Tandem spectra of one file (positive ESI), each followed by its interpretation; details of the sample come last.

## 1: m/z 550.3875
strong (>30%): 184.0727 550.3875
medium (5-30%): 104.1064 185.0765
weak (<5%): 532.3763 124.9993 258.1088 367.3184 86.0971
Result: Fragments are those of a lysophosphatidylcholine. Mass fits LPC 20:1, C28H56NO7P, as [M+H]+. Elutes at 467 s.
Peaks: 104.1064 = C5H14NO+ | 124.9993 = C2H6O4P+ | 184.0727 = C5H15NO4P+ | 532.3763 = C28H55NO6P+ (loss of H2O) | 550.3875 = precursor

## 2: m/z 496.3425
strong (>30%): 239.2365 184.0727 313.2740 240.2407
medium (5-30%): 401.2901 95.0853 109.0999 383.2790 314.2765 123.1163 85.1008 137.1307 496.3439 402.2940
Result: Lipid: LPC 16:0 (C24H50NO7P, [M+H]+). The spectrum gives chain length, not branching or attachment site. Elutes at 447 s.
Peaks: 85.1008 = C6H13+ | 95.0853 = C7H11+ | 123.1163 = C9H15+ | 184.0727 = C5H15NO4P+ | 239.2365 = C16H31O+ | 313.2740 = C19H37O3+ | 496.3439 = precursor

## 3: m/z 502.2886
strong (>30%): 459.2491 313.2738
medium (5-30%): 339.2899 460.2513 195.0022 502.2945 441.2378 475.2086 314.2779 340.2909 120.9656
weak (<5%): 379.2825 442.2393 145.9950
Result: Level 3: C23H46NO7P | [M+Na]+ | LPE 18:1 or isomer. Double-bond position and branching are not determined. Elutes at 428 s.
Peaks: 195.0022 = C3H9NaO6P+ | 339.2899 = C21H39O3+ | 379.2825 = C21H40NaO4+ | 441.2378 = C21H39NaO6P+ (loss of C2H7NO) | 459.2491 = C21H41NaO7P+ (loss of C2H5N) | 502.2945 = precursor

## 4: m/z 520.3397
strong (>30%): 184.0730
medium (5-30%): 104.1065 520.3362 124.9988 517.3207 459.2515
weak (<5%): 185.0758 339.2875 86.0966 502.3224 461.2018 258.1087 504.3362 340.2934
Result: [M+H]+ of LPC 18:2, C26H50NO7P (rule-based lipid annotation). The chain is known only by its carbons and double bonds. Elutes at 445 s.
Peaks: 104.1065 = C5H14NO+ | 124.9988 = C2H6O4P+ | 184.0730 = C5H15NO4P+

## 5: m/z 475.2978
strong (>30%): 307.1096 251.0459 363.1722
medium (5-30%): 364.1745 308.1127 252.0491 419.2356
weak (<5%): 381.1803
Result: Ion C28H44O4P+, likely [M+H]+ of C28H43O4P; structure open. Elutes at 496 s.
Candidates for C28H43O4P [M+H]+, with the chance of each: 30% bis(2,4-ditert-butylphenyl) hydrogen phosphate, CC(C)(C)c1ccc(OP(=O)(O)Oc2ccc(C(C)(C)C)cc2C(C)(C)C)c(C(C)(C)C)c1 | 7% bis(2,6-ditert-butylphenyl) hydrogen phosphate, CC(C)(C)c1cccc(C(C)(C)C)c1OP(=O)(O)Oc1c(C(C)(C)C)cccc1C(C)(C)C | 4% CC(C)(C)CC(C)(C)c1ccc(OP(=O)(O)Oc2ccc(C(C)(C)CC(C)(C)C)cc2)cc1 | 3% bis(3,5-ditert-butylphenyl) hydrogen phosphate, CC(C)(C)c1cc(OP(=O)(O)Oc2cc(C(C)(C)C)cc(C(C)(C)C)c2)cc(C(C)(C)C)c1 | 56% other
Peaks: 251.0459 = C12H12O4P+ | 307.1096 = C16H20O4P+ | 363.1722 = C20H28O4P+ | 419.2356 = C24H36O4P+ (loss of C4H8)

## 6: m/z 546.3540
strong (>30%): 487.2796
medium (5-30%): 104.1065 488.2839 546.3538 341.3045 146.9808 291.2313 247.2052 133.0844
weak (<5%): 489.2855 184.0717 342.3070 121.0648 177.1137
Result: Tentative: LPC 18:0 (C26H54NO7P, [M+Na]+). Elutes at 459 s.
Peaks: 104.1065 = C5H14NO+ | 146.9808 = C2H5NaO4P+ | 341.3045 = C21H41O3+ | 487.2796 = C23H45NaO7P+ (loss of C3H9N)

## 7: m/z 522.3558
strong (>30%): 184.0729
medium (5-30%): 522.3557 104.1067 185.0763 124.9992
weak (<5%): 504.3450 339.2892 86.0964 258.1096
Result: LPC 18:1, C26H52NO7P, [M+H]+; lysophosphatidylcholine by its class-specific fragments. Elutes at 433 s.
Peaks: 104.1067 = C5H14NO+ | 124.9992 = C2H6O4P+ | 184.0729 = C5H15NO4P+ | 339.2892 = C21H39O3+ | 504.3450 = C26H51NO6P+ (loss of H2O) | 522.3557 = precursor

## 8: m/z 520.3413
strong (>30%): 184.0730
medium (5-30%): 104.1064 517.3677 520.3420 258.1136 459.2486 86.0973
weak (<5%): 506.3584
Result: LPC 18:2, C26H50NO7P, [M+H]+; lysophosphatidylcholine by its class-specific fragments. Double-bond position and branching are not determined. Elutes at 471 s.
Peaks: 104.1064 = C5H14NO+ | 184.0730 = C5H15NO4P+ | 520.3420 = precursor

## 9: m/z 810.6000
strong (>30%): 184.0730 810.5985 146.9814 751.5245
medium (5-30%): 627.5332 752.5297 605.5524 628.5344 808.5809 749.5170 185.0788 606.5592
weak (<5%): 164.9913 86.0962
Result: The ion is C44H86NNaO8P+. Elutes at 540 s.
Peaks: 86.0962 = C5H12N+ | 146.9814 = C2H5NaO4P+ | 164.9913 = C2H7NaO5P+ | 605.5524 = C42H71NO+• | 751.5245 = C41H77NaO8P+ (loss of C3H9N) | 810.5985 = precursor

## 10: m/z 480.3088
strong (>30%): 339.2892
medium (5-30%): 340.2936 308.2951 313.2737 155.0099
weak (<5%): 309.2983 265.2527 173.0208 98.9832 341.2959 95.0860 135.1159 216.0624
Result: lysophosphatidylethanolamine; LPE 18:1; C23H46NO7P; [M+H]+. Elutes at 428 s.
Peaks: 155.0099 = C3H8O5P+ | 308.2951 = C20H38NO+ | 313.2737 = C19H37O3+ | 339.2892 = C21H39O3+

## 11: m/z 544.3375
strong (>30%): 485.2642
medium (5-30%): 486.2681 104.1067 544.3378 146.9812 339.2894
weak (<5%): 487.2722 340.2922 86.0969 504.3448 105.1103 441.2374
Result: Ion C26H52NNaO7P+, likely [M+Na]+ of C26H52NO7P; structure open. Elutes at 430 s.
Peaks: 104.1067 = C5H14NO+ | 146.9812 = C2H5NaO4P+ | 339.2894 = C21H39O3+ | 485.2642 = C23H43NaO7P+ (loss of C3H9N)

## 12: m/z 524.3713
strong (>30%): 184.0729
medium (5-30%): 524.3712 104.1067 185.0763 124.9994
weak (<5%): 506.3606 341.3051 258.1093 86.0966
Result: Fragments are those of a lysophosphatidylcholine. Mass fits LPC 18:0, C26H54NO7P, as [M+H]+. Elutes at 459 s.
Peaks: 104.1067 = C5H14NO+ | 124.9994 = C2H6O4P+ | 184.0729 = C5H15NO4P+ | 341.3051 = C21H41O3+ | 506.3606 = C26H53NO6P+ (loss of H2O) | 524.3712 = precursor

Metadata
Source given for the study: food metagenome
MS platform: maXis
Preparation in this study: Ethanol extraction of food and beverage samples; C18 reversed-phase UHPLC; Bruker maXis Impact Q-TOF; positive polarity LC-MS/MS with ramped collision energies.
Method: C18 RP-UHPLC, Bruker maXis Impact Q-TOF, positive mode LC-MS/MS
Material: food and beverage
Extract: ethanol
Dataset: Global Foodomics dataset 3500
Repository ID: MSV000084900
